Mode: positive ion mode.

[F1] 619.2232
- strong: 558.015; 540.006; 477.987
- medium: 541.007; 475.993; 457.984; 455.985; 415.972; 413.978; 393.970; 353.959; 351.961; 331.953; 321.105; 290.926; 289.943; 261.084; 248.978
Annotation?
No confident match or formula. RT 153 s.

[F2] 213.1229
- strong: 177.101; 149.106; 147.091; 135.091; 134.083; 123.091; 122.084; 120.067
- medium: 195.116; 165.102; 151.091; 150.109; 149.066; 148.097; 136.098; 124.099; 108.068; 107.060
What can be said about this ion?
Ion C10H17N2O3+, likely [M+H]+ of C10H16N2O3; structure open. Class: Diazines. RT 156 s.
Chance of each structure for C10H16N2O3 [M+H]+: 4-(5,6-dimethylpyrazin-2-yl)butane-1,2,3-triol, Cc1ncc(CC(O)C(O)CO)nc1C: 0.13 | Cc1cnc(C)c(CC(O)C(O)CO)n1 (in silico): 0.06 | Cc1cnc(CC(O)C(O)CO)c(C)n1 (in silico): 0.03 | none of these: 0.78
Peak formulas, by exact mass: m/z 107.060 C6H7N2+ | m/z 108.068 C6H8N2+• | m/z 120.067 C7H8N2+• | m/z 122.084 C7H10N2+• | m/z 123.091 C7H11N2+ | m/z 134.083 C8H10N2+• | m/z 135.091 C8H11N2+ | m/z 136.098 C8H12N2+• | m/z 147.091 C9H11N2+ | m/z 149.106 C9H13N2+ | m/z 165.102 C9H13N2O+ | m/z 177.101 C10H13N2O+

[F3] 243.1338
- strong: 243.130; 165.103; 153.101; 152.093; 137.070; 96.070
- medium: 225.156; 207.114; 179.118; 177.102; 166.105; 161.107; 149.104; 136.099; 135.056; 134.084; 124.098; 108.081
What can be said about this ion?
Ion C11H19N2O4+, likely [M+H]+ of C11H18N2O4; structure open. Class: Diazines. RT 157 s.
Peak formulas, by exact mass: m/z 108.081 C7H10N+ | m/z 134.084 C8H10N2+• | m/z 136.099 C8H12N2+• | m/z 137.070 C7H9N2O+ | m/z 152.093 C8H12N2O+• | m/z 153.101 C8H13N2O+ | m/z 161.107 C10H13N2+ | m/z 177.102 C10H13N2O+ | m/z 179.118 C10H15N2O+ | m/z 207.114 C11H15N2O2+

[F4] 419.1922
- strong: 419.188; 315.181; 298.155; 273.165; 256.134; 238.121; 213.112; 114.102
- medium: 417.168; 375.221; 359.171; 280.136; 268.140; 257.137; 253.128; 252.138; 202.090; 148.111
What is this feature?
Unassigned. RT 161 s.

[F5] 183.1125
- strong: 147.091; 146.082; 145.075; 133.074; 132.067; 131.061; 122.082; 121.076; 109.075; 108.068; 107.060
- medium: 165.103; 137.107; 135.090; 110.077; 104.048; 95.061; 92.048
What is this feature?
Ion C9H15N2O2+, likely [M+H]+ of C9H14N2O2; structure open. Class: Diazines. RT 164 s.
Peak formulas, by exact mass: m/z 92.048 C6H6N+ | m/z 95.061 C5H7N2+ | m/z 107.060 C6H7N2+ | m/z 108.068 C6H8N2+• | m/z 109.075 C6H9N2+ | m/z 121.076 C7H9N2+ | m/z 131.061 C8H7N2+ | m/z 132.067 C8H8N2+• | m/z 137.107 C8H13N2+ | m/z 147.091 C9H11N2+

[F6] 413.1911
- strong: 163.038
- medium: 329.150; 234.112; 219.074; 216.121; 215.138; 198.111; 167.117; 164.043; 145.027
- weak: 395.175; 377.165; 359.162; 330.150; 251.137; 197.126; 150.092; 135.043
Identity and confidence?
Ion C19H29N2O8+, likely [M+H]+ of C19H28N2O8; structure open. Class: Cinnamic acids and derivatives. RT 168 s.
Chance of each structure for C19H28N2O8 [M+H]+: O=C(C=Cc1ccc(O)c(O)c1)NCCCCNCC(=O)C(O)C(O)C(O)CO (in silico): 0.18 | none of these: 0.82
Peak formulas, by exact mass: m/z 135.043 C8H7O2+ | m/z 163.038 C9H7O3+ | m/z 167.117 C9H15N2O+ | m/z 198.111 C10H16NO3+ | m/z 215.138 C10H19N2O3+ | m/z 234.112 C13H16NO3+ | m/z 329.150 C18H21N2O4+ | m/z 359.162 C19H23N2O5+

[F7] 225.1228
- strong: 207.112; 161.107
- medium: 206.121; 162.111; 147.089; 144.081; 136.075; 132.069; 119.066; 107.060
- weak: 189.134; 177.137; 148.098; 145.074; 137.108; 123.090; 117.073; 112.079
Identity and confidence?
Ion C11H17N2O3+, likely [M+H]+ of C11H16N2O3; structure open. RT 170 s.
Peak formulas, by exact mass: m/z 107.060 C6H7N2+ | m/z 136.075 C8H10NO+ | m/z 137.108 C8H13N2+ | m/z 144.081 C10H10N+ | m/z 161.107 C10H13N2+ | m/z 207.112 C11H15N2O2+

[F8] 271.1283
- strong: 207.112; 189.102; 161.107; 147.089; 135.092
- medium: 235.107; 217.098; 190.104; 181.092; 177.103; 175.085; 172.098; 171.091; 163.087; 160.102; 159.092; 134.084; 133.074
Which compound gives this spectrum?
Ion C12H19N2O5+, likely [M+H]+ of C12H18N2O5; structure open. RT 176 s.
Peak formulas, by exact mass: m/z 134.084 C8H10N2+• | m/z 135.092 C8H11N2+ | m/z 159.092 C10H11N2+ | m/z 161.107 C10H13N2+ | m/z 163.087 C9H11N2O+ | m/z 171.091 C11H11N2+ | m/z 172.098 C8H14NO3+ | m/z 175.085 C10H11N2O+ | m/z 177.103 C10H13N2O+ | m/z 189.102 C11H13N2O+ | m/z 207.112 C11H15N2O2+ | m/z 217.098 C12H13N2O2+ | m/z 235.107 C12H15N2O3+

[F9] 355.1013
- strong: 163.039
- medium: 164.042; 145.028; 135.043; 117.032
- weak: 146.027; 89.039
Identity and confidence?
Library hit: Chlorogenic Acid; C16H18O9; [M+H]+; C1(O)CC(O)(C(=O)O)CC(OC(=O)C=Cc2ccc(O)c(O)c2)C1O. The isomer Cryptochlorogenic acid (O=C(C=Cc1ccc(O)c(O)c1)OC1C(O)CC(O)(C(=O)O)CC1O) fits about as well. Belongs to Organic oxygen compounds > Organooxygen compounds. RT 178 s.
Peak formulas, by exact mass: m/z 89.039 C7H5+ | m/z 117.032 C8H5O+ | m/z 135.043 C8H7O2+ | m/z 145.028 C9H5O2+ | m/z 163.039 C9H7O3+

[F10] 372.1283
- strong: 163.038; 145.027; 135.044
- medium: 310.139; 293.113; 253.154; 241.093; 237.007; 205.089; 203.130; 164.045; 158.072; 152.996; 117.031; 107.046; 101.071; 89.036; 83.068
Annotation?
The ion is C16H22NO9+. RT 181 s.
Peak formulas, by exact mass: m/z 135.044 C8H7O2+ | m/z 145.027 C9H5O2+ | m/z 163.038 C9H7O3+ | m/z 203.130 C13H17NO+• | m/z 205.089 C15H11N+• | m/z 241.093 C8H17O8+

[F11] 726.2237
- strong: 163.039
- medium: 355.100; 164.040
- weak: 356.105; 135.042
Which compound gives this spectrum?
Ion C32H40NO18+, likely [M+NH4]+ of C32H36O18; structure open. Class: Organooxygen compounds. RT 183 s.
Peak formulas, by exact mass: m/z 163.039 C9H7O3+ | m/z 355.100 C16H19O9+

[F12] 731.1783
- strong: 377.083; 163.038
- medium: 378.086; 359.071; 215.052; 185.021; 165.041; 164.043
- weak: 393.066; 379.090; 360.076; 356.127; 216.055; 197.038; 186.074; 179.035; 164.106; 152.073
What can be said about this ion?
The ion is C32H36NaO18+. Class: Organooxygen compounds. RT 184 s.
Peak formulas, by exact mass: m/z 163.038 C9H7O3+ | m/z 185.021 C9H6NaO3+ | m/z 215.052 C7H12NaO6+

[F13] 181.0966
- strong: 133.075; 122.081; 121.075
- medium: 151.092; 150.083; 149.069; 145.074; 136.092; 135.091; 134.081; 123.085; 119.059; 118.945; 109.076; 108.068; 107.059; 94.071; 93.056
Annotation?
The ion is C9H13N2O2+. RT 191 s.
Peak formulas, by exact mass: m/z 107.059 C6H7N2+ | m/z 109.076 C6H9N2+ | m/z 119.059 C7H7N2+ | m/z 121.075 C7H9N2+ | m/z 133.075 C8H9N2+ | m/z 135.091 C8H11N2+

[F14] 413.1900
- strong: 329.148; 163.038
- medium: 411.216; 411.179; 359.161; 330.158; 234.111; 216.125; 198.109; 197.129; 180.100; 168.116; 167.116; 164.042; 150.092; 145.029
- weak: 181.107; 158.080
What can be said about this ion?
Ion C19H29N2O8+, likely [M+H]+ of C19H28N2O8; structure open. Class: Cinnamic acids and derivatives. RT 200 s.
Chance of each structure for C19H28N2O8 [M+H]+: O=C(C=Cc1ccc(O)c(O)c1)NCCCCNCC(=O)C(O)C(O)C(O)CO (in silico): 0.18 | none of these: 0.82
Peak formulas, by exact mass: m/z 145.029 C9H5O2+ | m/z 150.092 C9H12NO+ | m/z 158.080 C7H12NO3+ | m/z 163.038 C9H7O3+ | m/z 181.107 C7H17O5+ | m/z 197.129 C10H17N2O2+ | m/z 234.111 C13H16NO3+ | m/z 329.148 C18H21N2O4+ | m/z 359.161 C19H23N2O5+

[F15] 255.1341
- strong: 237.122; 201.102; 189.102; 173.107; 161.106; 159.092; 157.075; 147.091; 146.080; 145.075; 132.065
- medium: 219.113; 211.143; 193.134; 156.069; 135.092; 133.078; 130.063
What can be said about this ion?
Ion C12H19N2O4+, likely [M+H]+ of C12H18N2O4; structure open. RT 208 s.
Peak formulas, by exact mass: m/z 132.065 C5H10NO3+ | m/z 135.092 C8H11N2+ | m/z 145.075 C9H9N2+ | m/z 146.080 C6H12NO3+ | m/z 147.091 C9H11N2+ | m/z 156.069 C10H8N2+• | m/z 157.075 C10H9N2+ | m/z 159.092 C10H11N2+ | m/z 161.106 C10H13N2+ | m/z 173.107 C11H13N2+ | m/z 189.102 C11H13N2O+ | m/z 193.134 C11H17N2O+ | m/z 201.102 C12H13N2O+ | m/z 211.143 C11H19N2O2+ | m/z 219.113 C12H15N2O2+ | m/z 237.122 C12H17N2O3+

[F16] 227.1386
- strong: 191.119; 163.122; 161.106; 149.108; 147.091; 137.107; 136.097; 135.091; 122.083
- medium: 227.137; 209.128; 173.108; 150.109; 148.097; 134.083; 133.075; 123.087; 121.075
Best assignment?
Ion C11H19N2O3+, likely [M+H]+ of C11H18N2O3; structure open. Class: Diazines. RT 209 s.
Peak formulas, by exact mass: m/z 121.075 C7H9N2+ | m/z 122.083 C7H10N2+• | m/z 133.075 C8H9N2+ | m/z 134.083 C8H10N2+• | m/z 135.091 C8H11N2+ | m/z 136.097 C5H14NO3+ | m/z 137.107 C8H13N2+ | m/z 147.091 C9H11N2+ | m/z 148.097 C6H14NO3+ | m/z 149.108 C9H13N2+ | m/z 161.106 C10H13N2+ | m/z 163.122 C10H15N2+ | m/z 173.108 C11H13N2+ | m/z 191.119 C11H15N2O+ | m/z 209.128 C11H17N2O2+ | m/z 227.137 C11H19N2O3+ (precursor)

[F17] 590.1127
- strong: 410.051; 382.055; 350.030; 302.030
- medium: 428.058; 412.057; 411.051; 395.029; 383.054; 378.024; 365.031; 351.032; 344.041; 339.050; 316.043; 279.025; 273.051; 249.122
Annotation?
Unassigned. RT 212 s.

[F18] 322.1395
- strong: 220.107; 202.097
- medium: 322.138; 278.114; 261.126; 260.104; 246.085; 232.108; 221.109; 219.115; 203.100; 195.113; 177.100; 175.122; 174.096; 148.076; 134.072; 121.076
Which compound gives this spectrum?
The ion is C15H20N3O5+. RT 214 s.
Peak formulas, by exact mass: m/z 121.076 C7H9N2+ | m/z 134.072 C9H10O+• | m/z 148.076 C9H10NO+ | m/z 175.122 C11H15N2+ | m/z 195.113 C10H15N2O2+ | m/z 202.097 C11H12N3O+ | m/z 220.107 C11H14N3O2+ | m/z 232.108 C12H14N3O2+ | m/z 278.114 C13H16N3O4+ | m/z 322.138 C15H20N3O5+ (precursor)

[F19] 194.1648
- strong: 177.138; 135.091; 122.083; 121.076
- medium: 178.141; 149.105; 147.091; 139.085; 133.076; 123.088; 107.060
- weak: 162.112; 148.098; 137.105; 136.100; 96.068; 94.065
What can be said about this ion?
Ion C11H20N3+, likely [M+H]+ of C11H19N3; structure open. RT 216 s.
Peak formulas, by exact mass: m/z 107.060 C6H7N2+ | m/z 121.076 C7H9N2+ | m/z 122.083 C7H10N2+• | m/z 135.091 C8H11N2+ | m/z 177.138 C11H17N2+

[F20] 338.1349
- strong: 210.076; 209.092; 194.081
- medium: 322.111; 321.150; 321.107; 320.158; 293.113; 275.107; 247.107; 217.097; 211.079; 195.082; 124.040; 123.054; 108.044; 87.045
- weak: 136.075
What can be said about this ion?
The ion is C15H20N3O6+. Class: Carboxylic acids and derivatives. RT 227 s.
Peak formulas, by exact mass: m/z 87.045 C4H7O2+ | m/z 108.044 C6H6NO+ | m/z 124.040 C6H6NO2+ | m/z 136.075 C8H10NO+ | m/z 194.081 C10H12NO3+ | m/z 209.092 C10H13N2O3+ | m/z 210.076 C10H12NO4+ | m/z 217.097 C12H13N2O2+ | m/z 247.107 C13H15N2O3+ | m/z 293.113 C14H17N2O5+ | m/z 321.107 C15H17N2O6+

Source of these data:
Organism or sample type: Solanum tuberosum
Acquired on: maXis Impact
Run details: method: C18 reversed-phase, positive polarity, maXis Impact; material: potato tuber; treatment: Chips; strain: Purple Majesty; flesh color: Purple
Study: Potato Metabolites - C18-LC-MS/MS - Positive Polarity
Keywords: Potato metabolites
